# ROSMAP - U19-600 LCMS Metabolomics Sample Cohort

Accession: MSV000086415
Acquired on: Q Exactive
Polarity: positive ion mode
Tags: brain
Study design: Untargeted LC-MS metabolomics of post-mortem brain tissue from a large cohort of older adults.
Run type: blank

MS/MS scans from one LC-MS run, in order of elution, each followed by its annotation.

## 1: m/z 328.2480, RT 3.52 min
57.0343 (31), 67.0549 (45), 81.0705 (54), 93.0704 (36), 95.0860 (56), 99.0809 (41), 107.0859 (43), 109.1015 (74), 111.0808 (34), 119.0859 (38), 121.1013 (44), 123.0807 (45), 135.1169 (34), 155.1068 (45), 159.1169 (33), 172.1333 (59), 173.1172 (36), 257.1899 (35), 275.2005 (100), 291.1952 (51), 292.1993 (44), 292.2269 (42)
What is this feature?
The ion is C18H34NO4+. Confidence 1.00.
Annotated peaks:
57.0343 C3H5O+
67.0549 C5H7+
81.0705 C6H9+
93.0704 C7H9+
95.0860 C7H11+
99.0809 C6H11O+
107.0859 C8H11+
109.1015 C8H13+
111.0808 C7H11O+
119.0859 C9H11+
123.0807 C8H11O+
135.1169 C10H15+ loss of C8H19NO4
155.1068 C9H15O2+ loss of C9H19NO2
159.1169 C12H15+ loss of C6H19NO4
172.1333 C9H18NO2+ loss of C9H16O2
173.1172 C9H17O3+ loss of C9H17NO
257.1899 C18H25O+ loss of H9NO3
275.2005 C18H27O2+ loss of 2 H2O + NH3

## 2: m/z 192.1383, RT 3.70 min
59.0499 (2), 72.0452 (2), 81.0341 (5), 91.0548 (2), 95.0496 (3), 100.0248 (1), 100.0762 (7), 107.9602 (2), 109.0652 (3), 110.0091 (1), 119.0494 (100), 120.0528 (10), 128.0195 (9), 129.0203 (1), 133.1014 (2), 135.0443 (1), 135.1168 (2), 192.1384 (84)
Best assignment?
The ion is C12H18NO+. Likely class: Benzene and substituted derivatives. Confidence 1.00.
Annotated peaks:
81.0341 C5H5O+ loss of C7H13N
100.0762 C5H10NO+ loss of C7H8
119.0494 C8H7O+ loss of C4H11N
192.1384 precursor

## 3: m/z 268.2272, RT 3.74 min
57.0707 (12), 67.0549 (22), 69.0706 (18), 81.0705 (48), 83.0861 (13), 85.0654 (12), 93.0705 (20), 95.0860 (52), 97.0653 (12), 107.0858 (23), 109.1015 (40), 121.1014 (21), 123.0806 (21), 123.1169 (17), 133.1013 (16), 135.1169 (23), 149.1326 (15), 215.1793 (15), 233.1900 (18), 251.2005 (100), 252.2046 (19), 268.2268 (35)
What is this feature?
The ion is C16H30NO2+. Confidence 0.97.
Annotated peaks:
57.0707 C4H9+
67.0549 C5H7+
69.0706 C5H9+ loss of C11H21NO2
81.0705 C6H9+ loss of C10H21NO2
83.0861 C6H11+ loss of C10H19NO2
85.0654 C5H9O+ loss of C11H21NO
93.0705 C7H9+ loss of C9H21NO2
95.0860 C7H11+ loss of C9H19NO2
97.0653 C6H9O+ loss of C10H21NO
107.0858 C8H11+ loss of C8H19NO2
109.1015 C8H13+ loss of C8H17NO2
123.0806 C8H11O+ loss of C8H19NO
123.1169 C9H15+ loss of C7H15NO2
133.1013 C10H13+ loss of C6H17NO2
135.1169 C10H15+ loss of C6H15NO2
149.1326 C11H17+ loss of C5H13NO2
215.1793 C16H23+ loss of 2 H2O + NH3
233.1900 C16H25O+ loss of H2O + NH3
251.2005 C16H27O2+ loss of NH3
268.2268 precursor

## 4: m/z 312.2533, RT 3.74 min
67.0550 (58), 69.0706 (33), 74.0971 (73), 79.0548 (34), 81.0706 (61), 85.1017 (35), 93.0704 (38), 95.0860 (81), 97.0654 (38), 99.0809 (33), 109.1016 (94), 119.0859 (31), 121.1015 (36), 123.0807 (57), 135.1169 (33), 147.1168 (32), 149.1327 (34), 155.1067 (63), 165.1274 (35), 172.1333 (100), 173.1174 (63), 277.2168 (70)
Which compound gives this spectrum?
The ion is C18H34NO3+. Confidence 1.00.
Annotated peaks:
67.0550 C5H7+
69.0706 C5H9+
79.0548 C6H7+
81.0706 C6H9+
85.1017 C6H13+
93.0704 C7H9+
95.0860 C7H11+
97.0654 C6H9O+
99.0809 C6H11O+
109.1016 C8H13+
119.0859 C9H11+ loss of C9H23NO3
123.0807 C8H11O+ loss of C10H23NO2
135.1169 C10H15+ loss of C8H19NO3
147.1168 C11H15+ loss of C7H19NO3
149.1327 C11H17+ loss of C7H17NO3
155.1067 C9H15O2+ loss of C9H19NO
165.1274 C11H17O+ loss of C7H17NO2
172.1333 C9H18NO2+ loss of C9H16O
173.1174 C9H17O3+ loss of C9H17N
277.2168 C18H29O2+ loss of H2O + NH3

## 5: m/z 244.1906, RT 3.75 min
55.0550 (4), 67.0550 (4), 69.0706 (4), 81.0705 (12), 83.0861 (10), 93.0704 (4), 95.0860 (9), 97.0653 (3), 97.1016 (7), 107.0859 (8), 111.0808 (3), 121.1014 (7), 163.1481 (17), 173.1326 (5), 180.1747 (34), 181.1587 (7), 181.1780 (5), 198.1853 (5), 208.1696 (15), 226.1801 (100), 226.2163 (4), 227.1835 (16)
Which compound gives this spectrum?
Ion C13H26NO3+, likely [M+H]+ of C13H25NO3; structure open. Likely class: Fatty Acyls. Confidence 0.98.
Chance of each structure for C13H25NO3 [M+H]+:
13-amino-13-oxotridecanoic acid, NC(=O)CCCCCCCCCCCC(=O)O (in silico) (0.21)
something else (0.79)
Annotated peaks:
69.0706 C5H9+ loss of C8H17NO3
81.0705 C6H9+ loss of C7H17NO3
83.0861 C6H11+ loss of C7H15NO3
93.0704 C7H9+ loss of C6H17NO3
95.0860 C7H11+ loss of C6H15NO3
97.1016 C7H13+ loss of C6H13NO3
107.0859 C8H11+ loss of C5H15NO3
163.1481 C12H19+ loss of CH7NO3
173.1326 C13H17+ loss of H9NO3
180.1747 C12H22N+ loss of CH2O2 + H2O
181.1587 C12H21O+ loss of CH5NO2
198.1853 C12H24NO+ loss of CH2O2
208.1696 C13H22NO+ loss of 2 H2O
226.1801 C13H24NO2+ loss of H2O

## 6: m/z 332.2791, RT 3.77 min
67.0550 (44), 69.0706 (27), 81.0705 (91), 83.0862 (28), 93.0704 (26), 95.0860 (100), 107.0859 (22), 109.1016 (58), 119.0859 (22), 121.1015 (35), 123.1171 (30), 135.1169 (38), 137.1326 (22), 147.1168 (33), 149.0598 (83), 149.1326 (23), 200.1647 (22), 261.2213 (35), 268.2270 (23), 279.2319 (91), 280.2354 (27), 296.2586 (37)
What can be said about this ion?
The ion is C18H38NO4+. Confidence 1.00.
Annotated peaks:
67.0550 C5H7+
69.0706 C5H9+
81.0705 C6H9+
83.0862 C6H11+
93.0704 C7H9+
95.0860 C7H11+
107.0859 C8H11+
109.1016 C8H13+
119.0859 C9H11+
123.1171 C9H15+
135.1169 C10H15+ loss of C8H23NO4
137.1326 C10H17+ loss of C8H21NO4
147.1168 C11H15+ loss of C7H23NO4
149.1326 C11H17+ loss of C7H21NO4
200.1647 C11H22NO2+ loss of C7H16O2
261.2213 C18H29O+ loss of H9NO3
268.2270 C16H30NO2+ loss of C2H8O2
279.2319 C18H31O2+ loss of 2 H2O + NH3
296.2586 C18H34NO2+ loss of 2 H2O

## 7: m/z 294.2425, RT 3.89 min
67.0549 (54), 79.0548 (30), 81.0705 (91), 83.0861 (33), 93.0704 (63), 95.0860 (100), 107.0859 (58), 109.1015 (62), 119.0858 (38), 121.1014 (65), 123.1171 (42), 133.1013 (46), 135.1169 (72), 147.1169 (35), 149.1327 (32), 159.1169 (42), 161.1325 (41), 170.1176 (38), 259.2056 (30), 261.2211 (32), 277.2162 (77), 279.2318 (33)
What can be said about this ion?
Ion formula probably C18H32NO2+. Confidence 0.59.
Annotated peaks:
67.0549 C5H7+
79.0548 C6H7+
81.0705 C6H9+
83.0861 C6H11+
93.0704 C7H9+
95.0860 C7H11+ loss of C11H21NO2
107.0859 C8H11+ loss of C10H21NO2
109.1015 C8H13+ loss of C10H19NO2
119.0858 C9H11+ loss of C9H21NO2
123.1171 C9H15+ loss of C9H17NO2
133.1013 C10H13+ loss of C8H19NO2
135.1169 C10H15+ loss of C8H17NO2
147.1169 C11H15+ loss of C7H17NO2
149.1327 C11H17+ loss of C7H15NO2
159.1169 C12H15+ loss of C6H17NO2
161.1325 C12H17+ loss of C6H15NO2
170.1176 C9H16NO2+ loss of C9H16
259.2056 C18H27O+ loss of H2O + NH3
277.2162 C18H29O2+ loss of NH3

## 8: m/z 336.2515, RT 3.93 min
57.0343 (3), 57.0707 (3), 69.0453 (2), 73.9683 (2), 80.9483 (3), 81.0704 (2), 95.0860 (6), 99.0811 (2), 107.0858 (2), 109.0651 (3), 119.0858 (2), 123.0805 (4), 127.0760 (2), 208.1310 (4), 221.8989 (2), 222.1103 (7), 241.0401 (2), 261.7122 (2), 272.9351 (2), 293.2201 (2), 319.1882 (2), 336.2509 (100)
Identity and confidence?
The ion is C18H35NNaO3+. Another ion of the same compound would help confirm this. Confidence 0.94.
Annotated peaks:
57.0343 C3H5O+
57.0707 C4H9+
81.0704 C6H9+
95.0860 C7H11+
99.0811 C6H11O+
107.0858 C8H11+
109.0651 C7H9O+
119.0858 C9H11+
123.0805 C8H11O+
127.0760 C7H11O2+
208.1310 C10H19NNaO2+ loss of C8H16O
222.1103 C10H17NNaO3+ loss of C8H18
336.2509 precursor

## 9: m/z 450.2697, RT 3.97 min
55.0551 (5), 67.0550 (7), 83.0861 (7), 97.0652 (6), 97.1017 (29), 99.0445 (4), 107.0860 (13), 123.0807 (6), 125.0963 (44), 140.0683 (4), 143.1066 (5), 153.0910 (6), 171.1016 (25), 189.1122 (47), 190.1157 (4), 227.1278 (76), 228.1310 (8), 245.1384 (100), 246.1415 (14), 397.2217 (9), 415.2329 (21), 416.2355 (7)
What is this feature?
Ion formula probably C21H40NO9+.
Annotated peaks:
55.0551 C4H7+
67.0550 C5H7+
83.0861 C6H11+
97.0652 C6H9O+
97.1017 C7H13+
107.0860 C8H11+
123.0807 C8H11O+
125.0963 C8H13O+
143.1066 C8H15O2+
153.0910 C9H13O2+
171.1016 C9H15O3+
189.1122 C9H17O4+
227.1278 C12H19O4+
245.1384 C12H21O5+
415.2329 C21H35O8+ loss of H2O + NH3

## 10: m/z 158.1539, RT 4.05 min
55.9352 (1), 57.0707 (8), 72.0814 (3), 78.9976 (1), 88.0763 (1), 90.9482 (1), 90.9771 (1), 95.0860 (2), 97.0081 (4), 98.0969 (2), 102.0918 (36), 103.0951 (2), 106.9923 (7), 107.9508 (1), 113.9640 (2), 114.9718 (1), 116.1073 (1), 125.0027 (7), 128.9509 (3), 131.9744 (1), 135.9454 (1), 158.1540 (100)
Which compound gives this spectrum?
The ion is C9H20NO+. Confidence 1.00.
Annotated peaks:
57.0707 C4H9+ loss of C5H11NO
72.0814 C4H10N+ loss of C5H10O
95.0860 C7H11+ loss of C2H9NO
98.0969 C6H12N+ loss of C3H8O
102.0918 C5H12NO+ loss of C4H8
158.1540 precursor

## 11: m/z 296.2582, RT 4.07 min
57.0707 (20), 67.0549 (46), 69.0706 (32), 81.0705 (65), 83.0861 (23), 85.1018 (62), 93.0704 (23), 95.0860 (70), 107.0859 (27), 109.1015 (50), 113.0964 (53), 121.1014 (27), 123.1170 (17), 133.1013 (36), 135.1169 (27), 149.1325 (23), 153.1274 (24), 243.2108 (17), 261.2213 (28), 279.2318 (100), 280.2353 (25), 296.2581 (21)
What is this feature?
The ion is C18H34NO2+. Confidence 1.00.
Annotated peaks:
57.0707 C4H9+
67.0549 C5H7+
69.0706 C5H9+
81.0705 C6H9+
83.0861 C6H11+
85.1018 C6H13+
93.0704 C7H9+
95.0860 C7H11+
107.0859 C8H11+ loss of C10H23NO2
109.1015 C8H13+ loss of C10H21NO2
113.0964 C7H13O+ loss of C11H21NO
123.1170 C9H15+ loss of C9H19NO2
133.1013 C10H13+ loss of C8H21NO2
135.1169 C10H15+ loss of C8H19NO2
149.1325 C11H17+ loss of C7H17NO2
153.1274 C10H17O+ loss of C8H17NO
243.2108 C18H27+ loss of 2 H2O + NH3
261.2213 C18H29O+ loss of H2O + NH3
279.2318 C18H31O2+ loss of NH3
296.2581 precursor

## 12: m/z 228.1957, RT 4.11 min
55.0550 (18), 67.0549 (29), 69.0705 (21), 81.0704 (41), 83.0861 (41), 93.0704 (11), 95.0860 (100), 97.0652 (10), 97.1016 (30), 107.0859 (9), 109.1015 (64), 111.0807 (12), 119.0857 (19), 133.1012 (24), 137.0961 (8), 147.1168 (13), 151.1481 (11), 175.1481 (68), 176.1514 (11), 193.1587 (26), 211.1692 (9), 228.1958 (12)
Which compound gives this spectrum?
The ion is C13H26NO2+. Likely class: Fatty Acyls. Confidence 1.00.
Annotated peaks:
55.0550 C4H7+ loss of C9H19NO2
67.0549 C5H7+ loss of C8H19NO2
69.0705 C5H9+ loss of C8H17NO2
81.0704 C6H9+ loss of C7H17NO2
83.0861 C6H11+ loss of C7H15NO2
93.0704 C7H9+ loss of C6H17NO2
95.0860 C7H11+ loss of C6H15NO2
97.0652 C6H9O+ loss of C7H17NO
97.1016 C7H13+ loss of C6H13NO2
107.0859 C8H11+ loss of C5H15NO2
109.1015 C8H13+ loss of C5H13NO2
111.0807 C7H11O+ loss of C6H15NO
119.0857 C9H11+ loss of C4H15NO2
133.1012 C10H13+ loss of C3H13NO2
147.1168 C11H15+ loss of C2H11NO2
151.1481 C11H19+ loss of C2H7NO2
175.1481 C13H19+ loss of 2 H2O + NH3
193.1587 C13H21O+ loss of H2O + NH3
211.1692 C13H23O2+ loss of NH3
228.1958 precursor
